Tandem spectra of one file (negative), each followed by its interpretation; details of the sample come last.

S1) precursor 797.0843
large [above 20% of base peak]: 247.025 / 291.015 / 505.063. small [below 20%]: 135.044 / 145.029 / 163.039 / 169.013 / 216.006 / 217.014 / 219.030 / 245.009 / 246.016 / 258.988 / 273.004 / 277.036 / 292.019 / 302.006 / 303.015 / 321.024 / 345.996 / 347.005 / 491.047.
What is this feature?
Composition C35H25O22-; not identified further. Class: Tannins. Energy setting: 27.5.
Peaks: 505.063 C22H17O14- | 491.047 C21H15O14- | 291.015 C13H7O8- | 277.036 C13H9O7- | 247.025 C12H7O6- | 219.030 C11H7O5- | 169.013 C7H5O5- | 163.039 C9H7O3- | 135.044 C8H7O2-

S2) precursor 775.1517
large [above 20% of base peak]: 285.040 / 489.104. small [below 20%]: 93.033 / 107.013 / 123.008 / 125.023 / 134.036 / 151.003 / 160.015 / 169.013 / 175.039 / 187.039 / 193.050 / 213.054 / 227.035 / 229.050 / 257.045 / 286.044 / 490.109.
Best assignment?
Composition C38H31O18-; not identified further. Class: Flavonoids. Energy setting: 27.5.
Peaks: 489.104 C23H21O12- | 285.040 C15H9O6- | 229.050 C13H9O4- | 193.050 C10H9O4-

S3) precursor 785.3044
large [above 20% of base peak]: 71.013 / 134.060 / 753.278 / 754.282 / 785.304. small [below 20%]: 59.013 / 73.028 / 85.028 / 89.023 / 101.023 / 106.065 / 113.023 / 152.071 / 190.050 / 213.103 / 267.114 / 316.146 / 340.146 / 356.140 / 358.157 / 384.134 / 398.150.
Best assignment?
Ion C41H45N4O12-, likely [M-H]- of C41H46N4O12; structure open. Energy setting: 27.5.
Ranked candidates for C41H46N4O12 [M-H]-: C=CC1=C(C)C(=Cc2[nH]c(C3c4[nH]c(Cc5[nH]c(C=O)c(C)c5C=C)c(C)c4C(=O)C3C(=O)OC)c(CCC(=O)OC3OC(CO)C(O)C(O)C3O)c2C)NC1=O (in silico) (0.10) | other (0.90)
Peaks: 785.304 precursor | 753.278 C40H41N4O11- (CH4O lost) | 398.150 C24H20N3O3- | 384.134 C20H20N2O6-• | 358.157 C22H20N3O2- | 356.140 C22H18N3O2- | 340.146 C22H18N3O- | 316.146 C20H18N3O- | 267.114 C16H15N2O2- | 213.103 C13H13N2O- | 134.060 C6H6N4-•

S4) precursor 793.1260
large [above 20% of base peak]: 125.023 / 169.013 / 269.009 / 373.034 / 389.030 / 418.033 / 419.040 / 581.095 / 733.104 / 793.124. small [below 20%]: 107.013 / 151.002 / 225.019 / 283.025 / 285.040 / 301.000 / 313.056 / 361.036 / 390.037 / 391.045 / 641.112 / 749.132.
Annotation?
Composition C37H29O20-; not identified further. Energy setting: 27.5.
Peaks: 793.124 precursor | 733.104 C35H25O18- (C2H4O2 lost) | 581.095 C28H21O14- | 313.056 C13H13O9- | 285.040 C15H9O6-

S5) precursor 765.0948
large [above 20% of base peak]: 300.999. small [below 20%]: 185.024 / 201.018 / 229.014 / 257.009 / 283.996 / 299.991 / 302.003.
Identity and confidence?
Ion C35H25O20-, likely [M-H]- of C35H26O20; structure open. Energy setting: 27.5.

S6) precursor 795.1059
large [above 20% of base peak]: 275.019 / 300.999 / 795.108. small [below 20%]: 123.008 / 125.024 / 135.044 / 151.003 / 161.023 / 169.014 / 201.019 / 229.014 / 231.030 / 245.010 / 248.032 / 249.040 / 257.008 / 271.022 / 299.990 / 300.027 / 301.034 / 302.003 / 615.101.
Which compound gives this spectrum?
Ion C36H27O21-, likely [M-H]- of C36H28O21; structure open. Class: Tannins. Energy setting: 27.5.
Ranked candidates for C36H28O21 [M-H]-: O=C(C=Cc1ccc(O)c(O)c1)OC1OC2COC(=O)c3cc(O)c(O)c(O)c3-c3c(cc(O)c(O)c3O)C(=O)OC2C(OC(=O)c2cc(O)c(O)c(O)c2)C1O (0.28) | other (0.72)
Peaks: 795.108 precursor | 615.101 C28H23O16- | 300.027 C15H8O7-• | 275.019 C13H7O7- | 249.040 C12H9O6- | 231.030 C12H7O5- | 169.014 C7H5O5- | 125.024 C6H5O3-

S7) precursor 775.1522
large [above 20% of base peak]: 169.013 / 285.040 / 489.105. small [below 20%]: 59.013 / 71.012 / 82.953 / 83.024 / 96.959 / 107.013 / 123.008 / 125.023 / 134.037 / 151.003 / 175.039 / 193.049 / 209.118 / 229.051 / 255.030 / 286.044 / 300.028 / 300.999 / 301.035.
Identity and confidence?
Composition C38H31O18-; not identified further. Class: Flavonoids. Energy setting: 27.5.
Peaks: 489.105 C23H21O12- | 301.035 C15H9O7- | 285.040 C15H9O6- | 229.051 C13H9O4- | 209.118 C12H17O3- | 175.039 C10H7O3-

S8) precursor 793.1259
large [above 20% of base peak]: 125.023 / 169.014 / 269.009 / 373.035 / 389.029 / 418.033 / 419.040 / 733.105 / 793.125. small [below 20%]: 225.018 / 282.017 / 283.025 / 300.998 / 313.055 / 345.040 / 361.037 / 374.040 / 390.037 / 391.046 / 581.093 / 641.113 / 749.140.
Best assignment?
Composition C37H29O20-; not identified further. Energy setting: 27.5.
Peaks: 793.125 precursor | 733.105 C35H25O18- (C2H4O2 lost) | 581.093 C28H21O14- | 391.046 C21H11O8- | 169.014 C7H5O5-

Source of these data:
Organism listed for the study: Triadica sebifera
Mass spectrometer: Q Exactive
Title: Reference metabolome of Triadica sebifera, several tissues, redundant spectra removed
